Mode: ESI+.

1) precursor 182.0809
[91.055]=7 [C7H7+ (C2H5NO3 lost)]; [94.029]=5 [C5H4NO+ (C4H8O2 lost)]; [95.049]=5 [C6H7O+ (C3H5NO2 lost)]; [96.044]=12 [C5H6NO+ (C4H6O2 lost)]; [97.046]=5; [112.039]=12 [C5H6NO2+ (C4H6O lost)]; [113.963]=5; [120.081]=6 [C8H10N+ (CH2O3 lost)]; [122.060]=100 [C7H8NO+ (C2H4O2 lost)]; [123.049]=5; [123.065]=11; [124.038]=11 [C6H6NO2+ (C3H6O lost)]; [124.074]=8; [136.074]=20; [137.084]=5; [138.058]=11; [146.062]=10 [C9H8NO+ (2 H2O lost)]; [147.066]=5; [162.091]=5; [164.068]=16; [166.047]=4; [182.077]=14
What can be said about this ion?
Composition C9H12NO3+; not identified further. RT = 0.4 min

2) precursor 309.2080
[93.071]=7 [C7H9+]; [95.085]=6 [C7H11+]; [105.036]=13; [105.072]=7 [C8H9+]; [107.087]=11 [C8H11+]; [139.075]=6 [C8H11O2+]; [145.101]=7 [C11H13+]; [147.116]=6 [C11H15+]; [149.060]=21 [C9H9O2+]; [149.096]=8 [C10H13O+]; [149.134]=7 [C11H17+]; [151.072]=6; [165.092]=100 [C10H13O2+]; [166.092]=9; [179.107]=26 [C11H15O2+]; [193.122]=68 [C12H17O2+]; [194.126]=11; [245.186]=6; [247.208]=7 [C17H27O+ (CH2O3 lost)]; [263.200]=10 [C17H27O2+ (CH2O2 lost)]; [307.225]=6
Best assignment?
Ion C18H29O4+, likely [M+H]+ of C18H28O4; structure open. RT = 6.5 min

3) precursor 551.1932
[105.034]=12 [C7H5O+]; [149.060]=100 [C9H9O2+]; [150.063]=12; [163.075]=4 [C10H11O2+]; [193.086]=8 [C11H13O3+]; [333.095]=4; [548.385]=8
Best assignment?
Ion C30H31O10+, likely [M+H]+ of C30H30O10; structure open. Class: Benzene and substituted derivatives. RT = 6.7 min.
Chance of each structure for C30H30O10 [M+H]+: O=C(OCCOCCOC(=O)c1ccccc1C(=O)OCCOCCOC(=O)c1ccccc1)c1ccccc1 (in silico) (22%) | none of these (78%)

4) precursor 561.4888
[81.071]=4 [C6H9+]; [95.087]=6 [C7H11+]; [109.101]=6 [C8H13+]; [121.101]=4 [C9H13+]; [123.116]=3 [C9H15+]; [135.118]=3 [C10H15+]; [137.134]=4 [C10H17+]; [151.149]=3 [C11H19+]; [195.137]=3 [C12H19O2+]; [209.152]=4 [C13H21O2+]; [279.232]=3 [C18H31O2+]; [293.245]=7 [C19H33O2+]; [307.265]=10 [C20H35O2+]; [321.280]=8 [C21H37O2+]; [391.358]=3 [C26H47O2+]; [405.371]=6 [C27H49O2+]; [419.390]=11 [C28H51O2+]; [431.353]=3 [C28H47O3+]; [433.404]=5 [C29H53O2+]; [435.348]=4 [C27H47O4+]; [445.368]=3 [C29H49O3+]; [449.362]=7 [C28H49O4+]; [463.380]=6 [C29H51O4+ (C7H14 lost)]; [477.393]=3 [C30H53O4+ (C6H12 lost)]; [543.477]=12 [C36H63O3+ (H2O lost)]; [544.479]=5; [559.381]=9; [561.488]=100 [precursor]
What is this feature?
Composition C36H65O4+; not identified further. RT = 6.8 min

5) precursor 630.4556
[99.083]=13; [115.076]=16 [C6H11O2+]; [117.093]=100 [C6H13O2+]; [125.003]=15; [157.104]=34; [175.134]=80 [C9H19O3+]; [233.179]=33; [255.157]=18; [313.204]=36; [331.211]=29; [371.250]=27; [389.257]=66 [C20H37O7+]; [411.147]=18; [447.303]=70; [448.305]=19; [455.165]=13; [487.332]=16; [505.349]=63; [506.341]=16; [533.378]=15; [563.389]=64; [564.399]=16; [577.401]=13; [603.423]=15; [621.435]=67; [622.434]=35; [627.448]=38; [628.464]=13
Which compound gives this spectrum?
Composition C32H65NNaO9+; not identified further. This ion alone may not settle the call. RT = 8.6 min

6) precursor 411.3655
[93.070]=5 [C7H9+]; [95.086]=6 [C7H11+]; [97.067]=4 [C6H9O+]; [97.102]=3 [C7H13+]; [107.088]=5; [109.066]=3 [C7H9O+]; [109.103]=3 [C8H13+]; [121.102]=6 [C9H13+]; [133.102]=4 [C10H13+]; [135.119]=9 [C10H15+]; [143.084]=3 [C11H11+]; [147.078]=2; [149.097]=7 [C10H13O+]; [149.132]=6 [C11H17+]; [159.118]=5 [C12H15+]; [161.098]=12 [C11H13O+]; [163.112]=6 [C11H15O+]; [163.148]=8 [C12H19+]; [164.149]=3; [175.112]=16 [C12H15O+]; [189.130]=3 [C13H17O+]; [189.165]=3 [C14H21+]; [191.181]=3 [C14H23+]; [215.142]=4 [C15H19O+]; [275.275]=13 [C20H35+]; [353.328]=3; [409.352]=3; [411.364]=100 [precursor]
What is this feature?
Composition C29H47O+; not identified further. RT = 10.5 min.
Chance of each structure for C29H46O [M+H]+: Stigmasta-4,6-dien-3-one, CCC(CCC(C)C1CCC2C3C=CC4=CC(=O)CCC4(C)C3CCC12C)C(C)C (36%) | Stigmasta-3,5-dien-7-one, CCC(CCC(C)C1CCC2C3C(=O)C=C4C=CCCC4(C)C3CCC12C)C(C)C (6%) | none of these (58%)

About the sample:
MS platform: maXis
Study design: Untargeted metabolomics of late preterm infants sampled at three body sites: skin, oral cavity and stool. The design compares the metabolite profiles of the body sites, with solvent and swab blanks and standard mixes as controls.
Run type: blank
Method: C18 RP-UPLC maXis Impact positive mode
Accession: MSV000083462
